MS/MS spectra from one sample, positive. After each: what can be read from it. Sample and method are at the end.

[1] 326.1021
59.0496 (6) C3H7O+
92.1037 (4)
153.0693 (5) C12H9+ (C6H7NO5 lost)
270.0764 (16) C15H12NO4+ (C3H4O lost)
282.0768 (21) C16H12NO4+ (C2H4O lost)
298.0711 (71) C16H12NO5+ (C2H4 lost)
299.0735 (6)
326.1026 (100) precursor
C18H16NO5+; most likely C18H15NO5 as [M+H]+. No structure assigned. (p = 0.73). RT 1.3 min.

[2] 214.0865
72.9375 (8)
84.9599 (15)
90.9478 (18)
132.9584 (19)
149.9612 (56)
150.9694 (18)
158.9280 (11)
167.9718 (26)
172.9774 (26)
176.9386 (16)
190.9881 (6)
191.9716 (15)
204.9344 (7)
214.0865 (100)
No confident match or formula. RT 0.9 min.

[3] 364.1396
178.0866 (22) C10H12NO2+ (C8H10O5 lost)
188.1071 (27) C12H14NO+ (C6H8O6 lost)
206.1182 (8) C12H16NO2+ (C6H6O5 lost)
228.0659 (30) C13H10NO3+ (C5H12O4 lost)
228.1013 (12) C14H14NO2+ (C4H8O5 lost)
246.0759 (15) C13H12NO4+ (C5H10O3 lost)
256.0969 (26) C15H14NO3+ (C3H8O4 lost)
272.0921 (15) C15H14NO4+ (C3H8O3 lost)
274.1072 (30) C15H16NO4+ (C3H6O3 lost)
300.0865 (12) C16H14NO5+ (C2H8O2 lost)
318.0975 (100) C16H16NO6+ (C2H6O lost)
319.0997 (11)
336.1082 (24) C16H18NO7+ (C2H4 lost)
364.1394 (13) precursor
C18H22NO7+; most likely C18H21NO7 as [M+H]+. No structure assigned. (p = 0.93). RT 1.1 min.

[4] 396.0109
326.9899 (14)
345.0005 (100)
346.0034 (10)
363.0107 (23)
Not annotated. RT 1.8 min.

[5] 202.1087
120.0557 (8) C6H6N3+ (C4H6N2 lost)
161.0824 (100) C8H9N4+ (C2H3N lost)
162.0862 (6)
179.0929 (84)
180.0980 (4)
202.1088 (14) precursor
Composition C10H12N5+; not identified further. (p = 1.00). RT 0.8 min.

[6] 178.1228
58.0656 (18) C3H8N+ (C8H8O lost)
90.9477 (2)
91.0542 (10) C7H7+ (C4H9NO lost)
119.0492 (42) C8H7O+ (C3H9N lost)
120.0527 (2)
128.9510 (3)
146.9613 (2)
172.9527 (3)
178.1227 (100) precursor
Composition C11H16NO+; not identified further. Likely class: Benzene and substituted derivatives. (p = 1.00). RT 3.0 min.
Possible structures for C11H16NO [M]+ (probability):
- (3-formylphenyl)methyl-trimethylazanium, C[N+](C)(C)Cc1cccc(C=O)c1 (18%)
- (2-formylphenyl)methyl-trimethylazanium, C[N+](C)(C)Cc1ccccc1C=O (18%)
- trimethyl(phenacyl)azanium, C[N+](C)(C)CC(=O)c1ccccc1 (16%)
- (4-formylphenyl)methyl-trimethylazanium, C[N+](C)(C)Cc1ccc(C=O)cc1 (4%)
- other (44%)

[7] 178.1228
58.0656 (21) C3H8N+ (C8H8O lost)
90.9478 (2)
91.0543 (11) C7H7+ (C4H9NO lost)
119.0493 (52) C8H7O+ (C3H9N lost)
120.0526 (2)
128.9507 (4)
172.9529 (3)
178.1229 (100) precursor
Composition C11H16NO+; not identified further. (p = 1.00). RT 3.1 min.
Possible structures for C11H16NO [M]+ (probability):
- (3-formylphenyl)methyl-trimethylazanium, C[N+](C)(C)Cc1cccc(C=O)c1 (18%)
- (2-formylphenyl)methyl-trimethylazanium, C[N+](C)(C)Cc1ccccc1C=O (18%)
- trimethyl(phenacyl)azanium, C[N+](C)(C)CC(=O)c1ccccc1 (16%)
- (4-formylphenyl)methyl-trimethylazanium, C[N+](C)(C)Cc1ccc(C=O)cc1 (4%)
- other (44%)

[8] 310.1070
210.0550 (3) C13H8NO2+ (C5H8O2 lost)
214.1218 (2)
238.0868 (27) C15H12NO2+ (C3H4O2 lost)
239.0899 (2)
282.0761 (32) C16H12NO4+ (C2H4 lost)
283.0789 (4)
310.1070 (100) precursor
Tentative composition C18H16NO4+. (p = 0.58). RT 1.7 min.

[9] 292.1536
101.0235 (23) C4H5O3+ (C12H17NO lost)
129.0548 (15) C6H9O3+ (C10H13NO lost)
155.8113 (2)
163.0994 (4) C10H13NO+•
164.1077 (16) C10H14NO+ (C6H8O3 lost)
203.9398 (3)
218.1176 (8) C13H16NO2+ (C3H6O2 lost)
227.9374 (14)
228.1030 (3) C14H14NO2+ (C2H8O2 lost)
232.9288 (3)
245.9495 (4)
246.1120 (22) C14H16NO3+ (C2H6O lost)
264.1232 (4) C14H18NO4+ (C2H4 lost)
292.1540 (100) precursor
C16H22NO4+; most likely C16H21NO4 as [M+H]+. No structure assigned. (p = 0.92). RT 1.2 min.
Possible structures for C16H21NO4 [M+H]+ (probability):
- CCOC(=O)CCC(=O)N1CCCc2cc(OC)ccc21 (16%)
- other (84%)

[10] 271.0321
84.9600 (6)
92.0496 (16) C6H6N+ (C3H5N3O2S2 lost)
108.0444 (36) C6H6NO+ (C3H5N3OS2 lost)
116.0277 (6) C3H6N3S+ (C6H5NO2S lost)
156.0115 (100) C6H6NO2S+ (C3H5N3S lost)
192.9110 (8)
271.0327 (12) precursor
Putatively sulfamethizole (C9H10N4O2S2, [M+H]+): Cc1nnc(NS(=O)(=O)c2ccc(N)cc2)s1. Compound class: Benzenoids > Benzene and substituted derivatives. RT 2.0 min.

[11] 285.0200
92.0498 (17) C6H6N+ (C4H4ClN3O2S lost)
108.0444 (35) C6H6NO+ (C4H4ClN3OS lost)
156.0115 (100) C6H6NO2S+ (C4H4ClN3 lost)
285.0210 (14) precursor
C10H9ClN4O2S, seen as [M+H]+; assigned to Sulfachloropyridazine, Nc1ccc(S(=O)(=O)Nc2ccc(Cl)nn2)cc1. Likely class: Benzene and substituted derivatives. (p = 0.91). RT 2.7 min.
Possible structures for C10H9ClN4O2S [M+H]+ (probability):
- Sulfachloropyridazine, Nc1ccc(S(=O)(=O)Nc2ccc(Cl)nn2)cc1 (91%)
- Sulfaclozine, Nc1ccc(S(=O)(=O)Nc2cncc(Cl)n2)cc1 (4%)
- other (5%)

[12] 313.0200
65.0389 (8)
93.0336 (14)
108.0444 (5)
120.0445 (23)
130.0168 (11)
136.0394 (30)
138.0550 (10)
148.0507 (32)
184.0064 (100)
No annotation. RT 2.4 min.

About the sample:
Mass spectrometer: Q-Exactive plus
Run type: pooled QC
Data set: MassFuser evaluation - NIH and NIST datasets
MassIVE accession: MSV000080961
